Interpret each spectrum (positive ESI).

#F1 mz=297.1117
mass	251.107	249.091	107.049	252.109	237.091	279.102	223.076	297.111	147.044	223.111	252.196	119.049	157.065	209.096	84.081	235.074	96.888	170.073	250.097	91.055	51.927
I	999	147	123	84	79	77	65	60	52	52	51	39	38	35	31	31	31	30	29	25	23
assignment	C17H15O2+	C17H13O2+	C7H7O+	-	C16H13O2+	C18H15O3+	C15H11O2+	precursor	C9H7O2+	C16H15O+	-	-	-	-	-	-	-	-	-	-	-
Assignment: Composition C18H17O4+; not identified further. Elutes at 2.9 min.

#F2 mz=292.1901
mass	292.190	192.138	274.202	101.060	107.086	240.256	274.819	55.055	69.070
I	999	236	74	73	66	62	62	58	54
assignment	precursor	C12H18NO+	-	C5H9O2+	C8H11+	-	-	C4H7+	C5H9+
Assignment: Composition C17H26NO3+; not identified further. Elutes at 2.9 min.

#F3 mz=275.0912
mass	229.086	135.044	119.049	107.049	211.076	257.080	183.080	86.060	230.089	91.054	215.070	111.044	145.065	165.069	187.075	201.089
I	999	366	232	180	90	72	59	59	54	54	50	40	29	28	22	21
assignment	C14H13O3+	C8H7O2+	C8H7O+	C7H7O+	C14H11O2+	C15H13O4+	C13H11O+	-	-	C7H7+	C13H11O3+	C6H7O2+	-	-	-	-
Assignment: Ion C15H15O5+, likely [M+H]+ of C15H14O5; structure open. Elutes at 3.0 min.

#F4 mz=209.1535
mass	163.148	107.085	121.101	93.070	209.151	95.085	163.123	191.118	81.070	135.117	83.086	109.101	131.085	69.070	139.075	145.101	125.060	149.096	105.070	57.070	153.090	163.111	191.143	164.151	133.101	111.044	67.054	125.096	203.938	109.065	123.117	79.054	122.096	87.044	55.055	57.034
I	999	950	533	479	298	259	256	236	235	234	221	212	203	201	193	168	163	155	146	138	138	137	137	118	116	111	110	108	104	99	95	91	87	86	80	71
assignment	C12H19+	C8H11+	C9H13+	C7H9+	-	C7H11+	-	-	C6H9+	C10H15+	C6H11+	C8H13+	C10H11+	C5H9+	C8H11O2+	C11H13+	C7H9O2+	C10H13O+	C8H9+	C4H9+	C9H13O2+	C11H15O+	C13H19O+	-	C10H13+	C6H7O2+	C5H7+	C8H13O+	-	C7H9O+	C9H15+	C6H7+	-	C4H7O2+	C4H7+	C3H5O+
Assignment: Composition C13H21O2+; not identified further. Elutes at 2.8 min.

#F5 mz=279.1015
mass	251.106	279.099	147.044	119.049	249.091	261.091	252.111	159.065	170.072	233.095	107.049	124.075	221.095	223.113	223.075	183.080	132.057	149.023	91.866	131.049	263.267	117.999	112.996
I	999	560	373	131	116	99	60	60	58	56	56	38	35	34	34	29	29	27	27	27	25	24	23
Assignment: Unassigned. Elutes at 2.9 min.

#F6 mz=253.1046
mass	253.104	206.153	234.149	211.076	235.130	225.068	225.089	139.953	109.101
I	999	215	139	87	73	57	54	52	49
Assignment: No annotation. Elutes at 3.0 min.

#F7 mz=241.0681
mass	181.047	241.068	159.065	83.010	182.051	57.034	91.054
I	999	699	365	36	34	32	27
assignment	C7H10NaO4+	precursor	C7H11O4+	-	-	-	-
Assignment: Best structure, with high confidence: triacetin, CC(=O)OCC(COC(C)=O)OC(C)=O (C9H14O6, [M+Na]+). Class: Glycerolipids. Elutes at 2.9 min.
Chance of each structure for C9H14O6 [M+Na]+: triacetin, CC(=O)OCC(COC(C)=O)OC(C)=O: 91% | something else: 9%

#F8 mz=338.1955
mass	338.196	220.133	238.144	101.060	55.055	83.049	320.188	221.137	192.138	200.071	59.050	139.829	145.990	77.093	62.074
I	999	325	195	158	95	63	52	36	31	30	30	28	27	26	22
assignment	precursor	C13H18NO2+	C13H20NO3+	C5H9O2+	C4H7+	C5H7O+	-	-	C12H18NO+	-	C3H7O+	-	-	-	-
Assignment: Composition C18H28NO5+; not identified further. Elutes at 3.0 min.
Chance of each structure for C18H27NO5 [M+H]+: Neosarranicine, CC=C(C)C(=O)OC1CCN2CCC(COC(=O)C(=CC)CO)C12: 11% | 3,6-tigloyloxy-7-hydroxytropane, CC=C(C)C(=O)OC1CC2C(O)C(OC(=O)C(C)=CC)C(C1)N2C: 6% | something else: 83%

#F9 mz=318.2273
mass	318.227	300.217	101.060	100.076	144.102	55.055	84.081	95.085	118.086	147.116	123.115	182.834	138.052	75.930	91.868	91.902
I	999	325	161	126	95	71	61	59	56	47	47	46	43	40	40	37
assignment	precursor	C16H30NO4+	C5H9O2+	C5H10NO+	C7H14NO2+	C4H7+	C5H10N+	C7H11+	C5H12NO2+	C11H15+	-	-	-	-	-	-
Assignment: Ion C16H32NO5+, likely [M+H]+ of C16H31NO5; structure open. Elutes at 2.9 min.

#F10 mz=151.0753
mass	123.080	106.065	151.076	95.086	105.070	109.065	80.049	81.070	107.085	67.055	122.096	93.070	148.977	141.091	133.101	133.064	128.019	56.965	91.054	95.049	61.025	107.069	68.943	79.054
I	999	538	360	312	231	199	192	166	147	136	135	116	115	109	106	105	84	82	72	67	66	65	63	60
assignment	C8H11O+	-	precursor	C7H11+	C8H9+	C7H9O+	-	C6H9+	C8H11+	C5H7+	-	C7H9+	-	-	-	C9H9O+	-	-	C7H7+	C6H7O+	-	-	-	C6H7+
Assignment: Composition C9H11O2+; not identified further. Elutes at 2.9 min.

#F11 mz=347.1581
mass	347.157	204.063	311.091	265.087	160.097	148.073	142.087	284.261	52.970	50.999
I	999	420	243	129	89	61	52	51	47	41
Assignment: No confident match or formula. Elutes at 2.8 min.

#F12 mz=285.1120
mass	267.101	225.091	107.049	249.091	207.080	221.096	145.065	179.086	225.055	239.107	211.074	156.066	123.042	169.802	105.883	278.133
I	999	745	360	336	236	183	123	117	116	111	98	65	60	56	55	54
assignment	C17H15O3+	C15H13O2+	C7H7O+	C17H13O2+	C15H11O+	C16H13O+	C10H9O+	C14H11+	C14H9O3+	C16H15O2+	-	-	-	-	-	-
Assignment: Ion C17H17O4+, likely [M+H]+ of C17H16O4; structure open. Elutes at 3.0 min.

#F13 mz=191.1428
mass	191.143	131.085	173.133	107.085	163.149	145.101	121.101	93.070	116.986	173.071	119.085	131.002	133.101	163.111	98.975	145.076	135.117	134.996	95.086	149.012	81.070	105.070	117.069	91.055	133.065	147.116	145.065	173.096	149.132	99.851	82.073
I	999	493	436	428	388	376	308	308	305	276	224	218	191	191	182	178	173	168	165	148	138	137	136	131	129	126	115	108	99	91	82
assignment	precursor	C10H11+	C13H17+	C8H11+	C12H19+	C11H13+	C9H13+	C7H9+	-	-	C9H11+	-	C10H13+	C11H15O+	-	-	C10H15+	-	C7H11+	-	C6H9+	C8H9+	C9H9+	C7H7+	C9H9O+	C11H15+	-	-	C11H17+	-	-
Assignment: Composition C13H19O+; not identified further. Elutes at 2.9 min.

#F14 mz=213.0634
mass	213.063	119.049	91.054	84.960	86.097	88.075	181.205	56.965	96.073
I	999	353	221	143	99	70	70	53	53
assignment	precursor	C8H7O+	C7H7+	-	-	-	-	-	-
Assignment: Composition C10H10N2NaO2+; not identified further. This ion alone may not settle the call. Elutes at 2.8 min.

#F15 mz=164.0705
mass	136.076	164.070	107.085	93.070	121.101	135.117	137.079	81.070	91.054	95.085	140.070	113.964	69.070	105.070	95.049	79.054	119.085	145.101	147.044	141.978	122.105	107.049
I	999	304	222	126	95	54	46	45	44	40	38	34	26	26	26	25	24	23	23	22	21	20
assignment	C8H10NO+	precursor	-	C7H9+	-	-	-	C6H9+	C7H7+	-	-	-	-	-	-	-	-	-	-	-	-	-
Assignment: Composition C9H10NO2+; not identified further. Elutes at 2.8 min.
Chance of each structure for C9H11NO3 [M+H-H2O]+: Tyrosine, NC(Cc1ccc(O)cc1)C(=O)O: 15% | 2-(2-imino-6-oxocyclohexylidene)propanoic acid, CC(C(=O)O)=C1C(=N)CCCC1=O: 5% | CC(=O)c1c(CO)cnc(C)c1O: 4% | 3-Hydroxyphenylalanine, NC(Cc1cccc(O)c1)C(=O)O: 3% | something else: 73%

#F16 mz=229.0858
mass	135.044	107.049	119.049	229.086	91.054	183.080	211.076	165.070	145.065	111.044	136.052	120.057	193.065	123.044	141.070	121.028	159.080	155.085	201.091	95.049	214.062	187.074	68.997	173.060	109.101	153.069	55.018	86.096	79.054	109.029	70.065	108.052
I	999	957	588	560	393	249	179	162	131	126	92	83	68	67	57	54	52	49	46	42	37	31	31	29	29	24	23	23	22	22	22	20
assignment	C8H7O2+	C7H7O+	C8H7O+	precursor	C7H7+	C13H11O+	C14H11O2+	C13H9+	C10H9O+	C6H7O2+	-	-	C14H9O+	C7H7O2+	C11H9+	C7H5O2+	C11H11O+	C12H11+	C13H13O2+	C6H7O+	-	-	-	-	-	-	-	-	-	-	-	-
Assignment: Composition C14H13O3+; not identified further. Class: Stilbenes. Elutes at 3.0 min.

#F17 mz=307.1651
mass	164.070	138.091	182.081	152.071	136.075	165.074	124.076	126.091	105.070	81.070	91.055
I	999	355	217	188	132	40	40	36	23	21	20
assignment	C9H10NO2+	C8H12NO+	C9H12NO3+	C8H10NO2+	C8H10NO+	-	C7H10NO+	-	-	-	-
Assignment: Composition C16H23N2O4+; not identified further. Elutes at 3.0 min.

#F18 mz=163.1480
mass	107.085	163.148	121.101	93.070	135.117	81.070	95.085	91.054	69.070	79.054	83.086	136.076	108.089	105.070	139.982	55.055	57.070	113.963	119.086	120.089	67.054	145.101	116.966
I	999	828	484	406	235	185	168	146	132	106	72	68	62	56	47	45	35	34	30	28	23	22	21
assignment	C8H11+	precursor	C9H13+	C7H9+	C10H15+	C6H9+	C7H11+	C7H7+	C5H9+	C6H7+	C6H11+	-	-	C8H9+	-	C4H7+	-	-	-	-	-	-	-
Assignment: Composition C12H19+; not identified further. Elutes at 2.9 min.

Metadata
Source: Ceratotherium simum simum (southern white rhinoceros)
Mass spectrometer: Q Exactive
Run details: health: healthy; setting: zoo; sex: female; latitude and longitude as deposited: 32.88 N, 117.23 W; material: feces; method: C18 reverse phase, positive ESI, Q Exactive; extract: methanol-water (1:1)
Dataset: SD Zoo - Rhino fecal samples 2019
Keywords: Rhino, fecal
